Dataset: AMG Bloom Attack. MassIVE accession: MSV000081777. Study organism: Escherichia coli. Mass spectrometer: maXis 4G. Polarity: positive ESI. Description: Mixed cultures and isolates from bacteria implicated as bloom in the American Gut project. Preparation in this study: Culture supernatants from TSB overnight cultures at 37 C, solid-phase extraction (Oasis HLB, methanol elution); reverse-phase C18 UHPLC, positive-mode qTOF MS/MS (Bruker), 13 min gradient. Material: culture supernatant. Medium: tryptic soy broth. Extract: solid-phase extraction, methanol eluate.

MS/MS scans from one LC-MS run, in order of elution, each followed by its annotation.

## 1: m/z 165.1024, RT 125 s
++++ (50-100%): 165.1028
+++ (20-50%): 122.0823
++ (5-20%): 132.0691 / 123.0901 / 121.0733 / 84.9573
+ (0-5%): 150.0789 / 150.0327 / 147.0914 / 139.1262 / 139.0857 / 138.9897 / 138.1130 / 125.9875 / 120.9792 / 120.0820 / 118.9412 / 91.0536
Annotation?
Likely formula C9H12N2O ([M+H]+, ion C9H13N2O+).
Peak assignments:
- 165.1028 = C9H13N2O+ (precursor)
- 147.0914 = C9H11N2+ loss of H2O
- 139.0857 = C7H11N2O+ loss of C2H2
- 123.0901 = C7H11N2+ loss of C2H2O
- 120.0820 = C8H10N+ loss of CH3NO
- 91.0536 = C7H7+ loss of C2H6N2O

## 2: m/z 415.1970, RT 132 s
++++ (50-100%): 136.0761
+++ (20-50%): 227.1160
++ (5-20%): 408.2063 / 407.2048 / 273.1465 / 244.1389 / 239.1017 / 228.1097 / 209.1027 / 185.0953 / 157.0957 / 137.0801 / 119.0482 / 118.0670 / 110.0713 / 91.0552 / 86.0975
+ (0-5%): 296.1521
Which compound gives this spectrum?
No annotation.

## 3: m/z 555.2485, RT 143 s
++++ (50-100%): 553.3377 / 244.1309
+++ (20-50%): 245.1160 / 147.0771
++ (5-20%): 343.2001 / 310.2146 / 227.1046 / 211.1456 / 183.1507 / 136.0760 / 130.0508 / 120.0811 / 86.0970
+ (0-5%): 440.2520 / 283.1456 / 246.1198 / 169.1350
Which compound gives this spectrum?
Likely formula C28H34N4O8 ([M+H]+, ion C28H35N4O8+). Class: Polypeptides.
Peak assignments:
- 211.1456 = C11H19N2O2+
- 183.1507 = C10H19N2O+
- 169.1350 = C9H17N2O+
- 147.0771 = C5H11N2O3+
- 136.0760 = C8H10NO+
- 130.0508 = C5H8NO3+
- 120.0811 = C8H10N+
- 86.0970 = C5H12N+
Structure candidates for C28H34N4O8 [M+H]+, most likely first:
- 21% NC(Cc1ccccc1)C(=O)NC(Cc1ccc(O)cc1)C(=O)N1CCCC1C(=O)NC(CCC(=O)O)C(=O)O (in silico)
- 79% other
